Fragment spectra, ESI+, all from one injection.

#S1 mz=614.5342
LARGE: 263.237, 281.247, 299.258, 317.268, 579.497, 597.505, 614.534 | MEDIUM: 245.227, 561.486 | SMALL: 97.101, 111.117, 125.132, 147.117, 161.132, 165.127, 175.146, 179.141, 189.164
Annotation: Likely formula C36H68O6 ([M+NH4]+, ion C36H72NO6+). Elutes at 2.8 min.
Annotated peaks: 245.227 C18H29+; 263.237 C18H31O+; 281.247 C18H33O2+; 299.258 C18H35O3+; 317.268 C18H37O4+; 561.486 C36H65O4+ (loss of 2 H2O + NH3); 579.497 C36H67O5+ (loss of H2O + NH3); 614.534 C36H72NO6+ precursor

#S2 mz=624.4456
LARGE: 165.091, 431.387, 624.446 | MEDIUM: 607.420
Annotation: Likely formula C35H58O8 ([M+NH4]+, ion C35H62NO8+). Elutes at 3.0 min.
Annotated peaks: 165.091 C10H13O2+; 431.387 C29H51O2+ (loss of C6H11NO6); 607.420 C35H59O8+ (loss of NH3); 624.446 C35H62NO8+ precursor
Possible structures for C35H58O8 [M+NH4]+ (probability): Cc1c(C)c2c(c(C)c1OC1OC(C(=O)O)C(O)C(O)C1O)CCC(C)(CCCC(C)CCCC(C)CCCC(C)C)O2 (in silico), p=23%; not listed, p=77%

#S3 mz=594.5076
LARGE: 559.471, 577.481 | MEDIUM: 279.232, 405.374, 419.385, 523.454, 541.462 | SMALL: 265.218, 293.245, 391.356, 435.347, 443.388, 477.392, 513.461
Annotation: Likely formula C36H64O5 ([M+NH4]+, ion C36H68NO5+). Elutes at 3.2 min.
Annotated peaks: 279.232 C18H31O2+; 405.374 C27H49O2+ (loss of C9H19NO3); 477.392 C30H53O4+ (loss of C6H15NO); 523.454 C36H59O2+ (loss of H9NO3); 541.462 C36H61O3+ (loss of 2 H2O + NH3); 559.471 C36H63O4+ (loss of H2O + NH3); 577.481 C36H65O5+ (loss of NH3)

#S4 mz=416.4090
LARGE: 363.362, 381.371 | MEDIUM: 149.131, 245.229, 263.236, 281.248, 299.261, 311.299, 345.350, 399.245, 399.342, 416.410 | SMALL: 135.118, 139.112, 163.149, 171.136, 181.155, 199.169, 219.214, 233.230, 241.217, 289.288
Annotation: Likely formula C25H50O3 ([M+NH4]+, ion C25H54NO3+). Elutes at 3.2 min.
Annotated peaks: 135.118 C10H15+; 199.169 C12H23O2+; 345.350 C25H45+ (loss of H9NO3); 363.362 C25H47O+ (loss of 2 H2O + NH3); 381.371 C25H49O2+ (loss of H2O + NH3); 416.410 C25H54NO3+ precursor
Possible structures for C25H50O3 [M+NH4]+ (probability): 17-hydroxypentacosanoic acid, CCCCCCCCC(O)CCCCCCCCCCCCCCCC(=O)O, p=7%; 13-hydroxypentacosanoic acid, CCCCCCCCCCCCC(O)CCCCCCCCCCCC(=O)O (in silico), p=7%; 16-hydroxypentacosanoic acid, CCCCCCCCCC(O)CCCCCCCCCCCCCCC(=O)O, p=6%; 18-hydroxypentacosanoic acid, CCCCCCCC(O)CCCCCCCCCCCCCCCCC(=O)O, p=5%; 15-Hydroxy-pentacosanoic acid, CCCCCCCCCCC(O)CCCCCCCCCCCCCC(=O)O, p=5%; not listed, p=70%

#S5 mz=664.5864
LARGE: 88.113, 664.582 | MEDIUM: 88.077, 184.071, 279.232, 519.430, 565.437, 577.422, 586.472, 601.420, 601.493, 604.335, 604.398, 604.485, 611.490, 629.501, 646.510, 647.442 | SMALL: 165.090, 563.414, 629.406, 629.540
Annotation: No annotation. Elutes at 3.3 min.

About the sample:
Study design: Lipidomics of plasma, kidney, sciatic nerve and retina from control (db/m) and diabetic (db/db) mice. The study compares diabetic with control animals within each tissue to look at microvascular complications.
Run type: pooled QC
Title: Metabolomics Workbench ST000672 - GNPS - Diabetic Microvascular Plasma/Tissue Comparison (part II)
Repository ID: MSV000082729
